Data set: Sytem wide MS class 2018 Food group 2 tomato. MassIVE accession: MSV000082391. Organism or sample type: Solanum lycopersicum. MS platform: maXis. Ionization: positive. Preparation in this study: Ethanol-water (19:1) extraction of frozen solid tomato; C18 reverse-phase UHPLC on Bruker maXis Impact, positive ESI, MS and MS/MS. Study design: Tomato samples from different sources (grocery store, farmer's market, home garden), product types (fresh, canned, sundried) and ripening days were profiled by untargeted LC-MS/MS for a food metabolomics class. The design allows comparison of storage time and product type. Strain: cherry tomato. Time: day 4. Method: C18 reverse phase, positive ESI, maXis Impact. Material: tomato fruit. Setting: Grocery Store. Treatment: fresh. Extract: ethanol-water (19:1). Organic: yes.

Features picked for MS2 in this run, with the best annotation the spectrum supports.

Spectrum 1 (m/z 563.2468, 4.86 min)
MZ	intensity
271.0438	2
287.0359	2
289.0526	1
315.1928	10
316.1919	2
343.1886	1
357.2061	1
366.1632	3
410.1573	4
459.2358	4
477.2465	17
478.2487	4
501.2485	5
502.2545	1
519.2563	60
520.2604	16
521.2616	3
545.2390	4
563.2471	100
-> C27H40NaO11+; most likely C27H40O11 as [M+Na]+. No structure assigned. Estimated probability 0.96.
Assigned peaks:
563.2471 C27H40NaO11+ (precursor)
519.2563 C26H40NaO9+ loss of CO2
477.2465 C24H38NaO8+ loss of C3H2O3
315.1928 C18H28NaO3+
271.0438 C11H11O8+

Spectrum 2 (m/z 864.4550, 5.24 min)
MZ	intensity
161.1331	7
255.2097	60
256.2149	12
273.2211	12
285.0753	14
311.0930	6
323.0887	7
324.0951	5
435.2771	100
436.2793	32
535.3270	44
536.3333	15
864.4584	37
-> Unknown.

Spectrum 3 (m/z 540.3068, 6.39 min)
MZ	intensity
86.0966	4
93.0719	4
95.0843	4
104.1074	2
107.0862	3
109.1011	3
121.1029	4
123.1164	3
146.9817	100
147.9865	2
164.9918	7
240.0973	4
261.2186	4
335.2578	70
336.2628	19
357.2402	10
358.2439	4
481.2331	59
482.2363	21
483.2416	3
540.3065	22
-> C26H48NNaO7P+; most likely C26H48NO7P as [M+Na]+. No structure assigned. Class: Glycerophospholipids. Estimated probability 0.98.
Assigned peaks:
540.3065 C26H48NNaO7P+ (precursor)
481.2331 C23H39NaO7P+ loss of C3H9N
335.2578 C21H35O3+
164.9918 C2H7NaO5P+
146.9817 C2H5NaO4P+
86.0966 C5H12N+

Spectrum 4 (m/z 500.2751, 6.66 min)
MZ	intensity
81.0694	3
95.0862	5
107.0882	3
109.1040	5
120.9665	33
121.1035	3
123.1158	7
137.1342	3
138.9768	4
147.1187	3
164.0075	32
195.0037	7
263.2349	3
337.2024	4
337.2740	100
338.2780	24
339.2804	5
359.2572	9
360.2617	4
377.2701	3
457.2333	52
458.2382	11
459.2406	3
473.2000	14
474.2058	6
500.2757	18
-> [M+Na]+ of LPE 18:2, C23H44NO7P. Estimated probability 0.91.
Assigned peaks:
500.2757 C23H44NNaO7P+ (precursor)
457.2333 C21H39NaO7P+ loss of C2H5N
337.2740 C21H37O3+
195.0037 C3H9NaO6P+
164.0075 C2H8NNaO4P+
123.1158 C9H15+
95.0862 C7H11+

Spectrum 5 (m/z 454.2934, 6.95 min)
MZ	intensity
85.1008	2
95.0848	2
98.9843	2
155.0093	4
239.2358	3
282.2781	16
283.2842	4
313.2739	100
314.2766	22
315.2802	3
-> LPE 16:0, C21H44NO7P, [M+H]+; lysophosphatidylethanolamine by its class-specific fragments.
Assigned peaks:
313.2739 C19H37O3+
282.2781 C18H36NO+

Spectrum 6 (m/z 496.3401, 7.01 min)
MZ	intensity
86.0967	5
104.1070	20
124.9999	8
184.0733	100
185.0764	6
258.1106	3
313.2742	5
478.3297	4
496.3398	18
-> LPC 16:0, C24H50NO7P, [M+H]+; lysophosphatidylcholine by its class-specific fragments. Branching and the place of the chain on the backbone are not determined.
Assigned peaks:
496.3398 C24H51NO7P+ (precursor)
478.3297 C24H49NO6P+ loss of H2O
313.2742 C19H37O3+
184.0733 C5H15NO4P+
124.9999 C2H6O4P+
104.1070 C5H14NO+
86.0967 C5H12N+

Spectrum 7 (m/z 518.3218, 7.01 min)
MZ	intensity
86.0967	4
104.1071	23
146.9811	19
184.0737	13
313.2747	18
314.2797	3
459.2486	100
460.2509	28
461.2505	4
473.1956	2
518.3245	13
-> C24H50NO7P, [M+Na]+: LPC 16:0 or an isomer (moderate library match). Class: lysophosphatidylcholine.
Assigned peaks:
518.3245 C24H50NNaO7P+ (precursor)
459.2486 C21H41NaO7P+ loss of C3H9N
313.2747 C19H37O3+
146.9811 C2H5NaO4P+
104.1071 C5H14NO+
86.0967 C5H12N+

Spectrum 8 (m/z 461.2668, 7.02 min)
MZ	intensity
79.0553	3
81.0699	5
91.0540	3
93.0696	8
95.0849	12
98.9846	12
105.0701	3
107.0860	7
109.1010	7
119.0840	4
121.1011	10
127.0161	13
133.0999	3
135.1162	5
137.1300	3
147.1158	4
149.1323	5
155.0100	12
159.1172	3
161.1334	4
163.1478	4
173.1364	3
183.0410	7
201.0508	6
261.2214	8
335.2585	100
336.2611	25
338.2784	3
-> C23H42O7P+; most likely C23H41O7P as [M+H]+. No structure assigned. Class: Glycerophospholipids. Estimated probability 0.99.
Assigned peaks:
335.2585 C21H35O3+
261.2214 C18H29O+
183.0410 C5H12O5P+
163.1478 C12H19+
155.0100 C3H8O5P+
149.1323 C11H17+
135.1162 C10H15+
127.0161 C2H8O4P+
121.1011 C9H13+
109.1010 C8H13+
107.0860 C8H11+
98.9846 H4O4P+
95.0849 C7H11+
93.0696 C7H9+
81.0699 C6H9+
Structure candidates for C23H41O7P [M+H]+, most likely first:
0.44 CCC=CCC=CCC=CCCCCCCCC(=O)OCC(O)COP(=O)(O)OCC
0.04 CCC=CCC=CCC=CCCCCCCCC(=O)OC(CO)COP(=O)(O)OCC (in silico)
0.52 none of these

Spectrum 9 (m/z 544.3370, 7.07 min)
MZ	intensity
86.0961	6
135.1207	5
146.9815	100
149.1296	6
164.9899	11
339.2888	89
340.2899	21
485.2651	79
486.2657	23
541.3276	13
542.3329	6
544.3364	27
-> C26H52NNaO7P+; most likely C26H52NO7P as [M+Na]+. No structure assigned. Class: Glycerophospholipids. Estimated probability 0.96.
Assigned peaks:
485.2651 C23H43NaO7P+ loss of C3H9N
339.2888 C21H39O3+
146.9815 C2H5NaO4P+
86.0961 C5H12N+

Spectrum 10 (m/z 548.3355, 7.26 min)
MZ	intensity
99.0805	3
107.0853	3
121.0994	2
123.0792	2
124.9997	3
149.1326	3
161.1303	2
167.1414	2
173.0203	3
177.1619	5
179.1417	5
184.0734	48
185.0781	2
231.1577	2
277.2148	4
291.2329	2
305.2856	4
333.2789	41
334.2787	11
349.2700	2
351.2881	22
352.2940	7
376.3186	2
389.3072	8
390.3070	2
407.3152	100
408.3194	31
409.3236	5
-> Composition C27H51NO8P+; not identified further. Estimated probability 0.99.
Assigned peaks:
407.3152 C25H43O4+
351.2881 C22H39O3+
333.2789 C22H37O2+
184.0734 C5H15NO4P+

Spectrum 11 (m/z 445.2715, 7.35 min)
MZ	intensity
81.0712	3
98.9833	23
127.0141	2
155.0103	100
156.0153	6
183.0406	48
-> Composition C23H42O6P+; not identified further. This ion alone may not settle the call. Estimated probability 0.96.
Assigned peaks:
183.0406 C5H12O5P+
155.0103 C3H8O5P+
98.9833 H4O4P+

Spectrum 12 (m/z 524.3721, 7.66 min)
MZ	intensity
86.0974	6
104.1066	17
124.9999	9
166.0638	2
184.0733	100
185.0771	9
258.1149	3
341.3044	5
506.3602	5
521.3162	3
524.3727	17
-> Lipid: LPC 18:0 (C26H54NO7P, [M+H]+).
Assigned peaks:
524.3727 C26H55NO7P+ (precursor)
506.3602 C26H53NO6P+ loss of H2O
341.3044 C21H41O3+
184.0733 C5H15NO4P+
124.9999 C2H6O4P+
104.1066 C5H14NO+

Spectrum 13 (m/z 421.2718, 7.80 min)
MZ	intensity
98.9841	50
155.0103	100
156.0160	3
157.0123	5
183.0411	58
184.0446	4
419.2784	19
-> Composition C21H42O6P+; not identified further. This ion alone may not settle the call. Estimated probability 0.93.
Assigned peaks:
183.0411 C5H12O5P+
155.0103 C3H8O5P+
98.9841 H4O4P+

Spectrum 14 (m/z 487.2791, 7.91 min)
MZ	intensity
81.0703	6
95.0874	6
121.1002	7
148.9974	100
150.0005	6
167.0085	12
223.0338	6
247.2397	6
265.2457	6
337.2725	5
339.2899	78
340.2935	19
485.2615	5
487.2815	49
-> C23H45NaO7P+; most likely C23H45O7P as [M+Na]+. No structure assigned. Class: Glycerophospholipids. Estimated probability 0.94.
Assigned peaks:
487.2815 C23H45NaO7P+ (precursor)
339.2899 C21H39O3+
337.2725 C21H37O3+
223.0338 C5H13NaO6P+
167.0085 C2H9NaO5P+
148.9974 C2H7NaO4P+
121.1002 C9H13+
81.0703 C6H9+
Structure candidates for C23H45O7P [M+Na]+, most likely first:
0.45 CCCCCCCCC=CCCCCCCCC(=O)OCC(O)COP(=O)(O)OCC
0.25 CCCCCCCCC=CCCCCCCCC(=O)OCC(O)COP(=O)(OC)OC
0.30 none of these

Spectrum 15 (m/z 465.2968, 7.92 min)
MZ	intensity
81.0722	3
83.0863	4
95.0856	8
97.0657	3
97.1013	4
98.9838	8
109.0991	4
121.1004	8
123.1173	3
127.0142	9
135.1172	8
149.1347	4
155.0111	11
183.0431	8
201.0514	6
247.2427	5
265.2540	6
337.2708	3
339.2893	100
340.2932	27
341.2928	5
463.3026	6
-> C23H46O7P+; most likely C23H45O7P as [M+H]+. No structure assigned. Class: Glycerophospholipids. Estimated probability 0.98.
Assigned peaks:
339.2893 C21H39O3+
247.2427 C18H31+
201.0514 C5H14O6P+
155.0111 C3H8O5P+
135.1172 C10H15+
121.1004 C9H13+
98.9838 H4O4P+
95.0856 C7H11+
Structure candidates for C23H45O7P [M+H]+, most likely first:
0.48 CCCCCCCCC=CCCCCCCCC(=O)OCC(O)COP(=O)(O)OCC
0.19 CCCCCCCCC=CCCCCCCCC(=O)OCC(O)COP(=O)(OC)OC
0.33 none of these

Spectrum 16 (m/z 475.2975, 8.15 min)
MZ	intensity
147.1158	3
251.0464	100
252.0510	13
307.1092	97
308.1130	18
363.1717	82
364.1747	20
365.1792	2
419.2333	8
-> C28H44O4P+; most likely C28H43O4P as [M+H]+. No structure assigned. Class: Organic phosphoric acids and derivatives. Estimated probability 0.90.
Assigned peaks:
419.2333 C24H36O4P+ loss of C4H8
363.1717 C20H28O4P+
307.1092 C16H20O4P+
251.0464 C12H12O4P+
Structure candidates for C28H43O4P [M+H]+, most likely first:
0.30 bis(2,4-ditert-butylphenyl) hydrogen phosphate, CC(C)(C)c1ccc(OP(=O)(O)Oc2ccc(C(C)(C)C)cc2C(C)(C)C)c(C(C)(C)C)c1
0.07 bis(2,6-ditert-butylphenyl) hydrogen phosphate, CC(C)(C)c1cccc(C(C)(C)C)c1OP(=O)(O)Oc1c(C(C)(C)C)cccc1C(C)(C)C
0.04 CC(C)(C)CC(C)(C)c1ccc(OP(=O)(O)Oc2ccc(C(C)(C)CC(C)(C)C)cc2)cc1
0.03 bis(3,5-ditert-butylphenyl) hydrogen phosphate, CC(C)(C)c1cc(OP(=O)(O)Oc2cc(C(C)(C)C)cc(C(C)(C)C)c2)cc(C(C)(C)C)c1
0.56 none of these

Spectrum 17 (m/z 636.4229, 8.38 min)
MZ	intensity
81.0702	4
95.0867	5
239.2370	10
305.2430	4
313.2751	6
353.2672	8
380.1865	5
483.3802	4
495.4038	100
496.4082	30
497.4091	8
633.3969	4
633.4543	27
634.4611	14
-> Composition C32H63NO9P+; not identified further. Estimated probability 0.94.
Assigned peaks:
495.4038 C30H55O5+
483.3802 C25H56O6P+
353.2672 C21H37O4+
239.2370 C16H31O+
81.0702 C6H9+

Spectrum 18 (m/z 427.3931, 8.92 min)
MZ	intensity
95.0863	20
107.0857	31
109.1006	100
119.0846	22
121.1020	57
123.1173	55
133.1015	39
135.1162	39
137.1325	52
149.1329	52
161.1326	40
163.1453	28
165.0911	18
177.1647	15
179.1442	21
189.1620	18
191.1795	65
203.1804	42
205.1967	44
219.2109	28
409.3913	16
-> C30H51O+; most likely C30H50O as [M+H]+. No structure assigned. Class: Prenol lipids. Estimated probability 0.91.
Assigned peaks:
219.2109 C16H27+
191.1795 C14H23+
161.1326 C12H17+
149.1329 C11H17+
137.1325 C10H17+
135.1162 C10H15+
133.1015 C10H13+
123.1173 C9H15+
121.1020 C9H13+
119.0846 C9H11+
109.1006 C8H13+
107.0857 C8H11+
95.0863 C7H11+
Structure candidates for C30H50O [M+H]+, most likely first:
0.48 Friedelin, CC1C(=O)CCC2C1(C)CCC1C2(C)CCC2(C)C3CC(C)(C)CCC3(C)CCC12C
0.08 Germanicol, CC1(C)C=C2C3CCC4C5(C)CCC(O)C(C)(C)C5CCC4(C)C3(C)CCC2(C)CC1
0.05 CC1C(=O)CCC2C1(C)CCC1(C)C3(C)CCC4(C)CCC(C)(C)CC4C3CCC21C
0.03 CC1CC(C)(C)CC2C1CCC1(C)C3CCC4(C)C(C)C(=O)CCC4C3(C)CCC21C
0.36 none of these

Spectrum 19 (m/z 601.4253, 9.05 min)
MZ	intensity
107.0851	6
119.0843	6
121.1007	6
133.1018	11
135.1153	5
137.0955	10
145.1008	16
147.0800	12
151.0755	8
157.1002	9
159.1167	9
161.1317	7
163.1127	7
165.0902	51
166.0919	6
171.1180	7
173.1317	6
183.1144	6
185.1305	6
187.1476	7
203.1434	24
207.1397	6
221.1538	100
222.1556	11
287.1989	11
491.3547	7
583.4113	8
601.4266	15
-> Composition C40H57O4+; not identified further. Estimated probability 1.00.
Assigned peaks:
601.4266 C40H57O4+ (precursor)
221.1538 C14H21O2+
203.1434 C14H19O+
187.1476 C14H19+
173.1317 C13H17+
165.0902 C10H13O2+
161.1317 C12H17+
159.1167 C12H15+
157.1002 C12H13+
151.0755 C9H11O2+
147.0800 C10H11O+
145.1008 C11H13+
137.0955 C9H13O+
133.1018 C10H13+
121.1007 C9H13+
107.0851 C8H11+

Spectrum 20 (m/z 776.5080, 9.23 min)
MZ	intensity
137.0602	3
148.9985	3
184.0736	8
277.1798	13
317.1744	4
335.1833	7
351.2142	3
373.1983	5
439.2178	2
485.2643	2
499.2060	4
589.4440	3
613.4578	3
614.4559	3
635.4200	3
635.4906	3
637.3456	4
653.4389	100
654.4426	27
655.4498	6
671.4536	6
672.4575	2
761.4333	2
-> Unknown.

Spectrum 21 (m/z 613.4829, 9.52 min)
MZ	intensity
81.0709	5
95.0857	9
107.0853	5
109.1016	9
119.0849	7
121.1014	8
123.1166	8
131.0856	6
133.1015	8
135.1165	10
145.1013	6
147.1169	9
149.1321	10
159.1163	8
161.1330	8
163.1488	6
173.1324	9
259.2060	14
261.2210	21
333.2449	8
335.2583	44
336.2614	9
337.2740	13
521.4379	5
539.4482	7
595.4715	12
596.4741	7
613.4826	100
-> Composition C39H65O5+; not identified further. Class: Glycerolipids. Estimated probability 1.00.
Assigned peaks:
613.4826 C39H65O5+ (precursor)
595.4715 C39H63O4+ loss of H2O
337.2740 C21H37O3+
335.2583 C21H35O3+
261.2210 C18H29O+
259.2060 C18H27O+
173.1324 C13H17+
163.1488 C12H19+
161.1330 C12H17+
159.1163 C12H15+
149.1321 C11H17+
147.1169 C11H15+
145.1013 C11H13+
135.1165 C10H15+
133.1015 C10H13+
131.0856 C10H11+
123.1166 C9H15+
121.1014 C9H13+
119.0849 C9H11+
109.1016 C8H13+
107.0853 C8H11+
95.0857 C7H11+

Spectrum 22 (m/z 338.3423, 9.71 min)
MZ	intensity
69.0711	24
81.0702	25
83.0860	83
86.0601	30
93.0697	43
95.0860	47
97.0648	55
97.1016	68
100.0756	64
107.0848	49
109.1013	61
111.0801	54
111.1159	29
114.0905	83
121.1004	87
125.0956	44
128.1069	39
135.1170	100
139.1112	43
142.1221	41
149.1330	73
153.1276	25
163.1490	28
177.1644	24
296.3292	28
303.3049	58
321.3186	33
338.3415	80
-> Lipid FA 22:1 amide (C22H43NO, [M+H]+), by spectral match. Double-bond position and branching are not determined.
Assigned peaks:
338.3415 C22H44NO+ (precursor)
303.3049 C22H39+ loss of H2O + NH3
177.1644 C13H21+
153.1276 C10H17O+
149.1330 C11H17+
142.1221 C8H16NO+
139.1112 C9H15O+
135.1170 C10H15+
128.1069 C7H14NO+
125.0956 C8H13O+
121.1004 C9H13+
114.0905 C6H12NO+
111.1159 C8H15+
111.0801 C7H11O+
109.1013 C8H13+
107.0848 C8H11+
100.0756 C5H10NO+
97.1016 C7H13+
97.0648 C6H9O+
95.0860 C7H11+
93.0697 C7H9+
86.0601 C4H8NO+
83.0860 C6H11+
81.0702 C6H9+
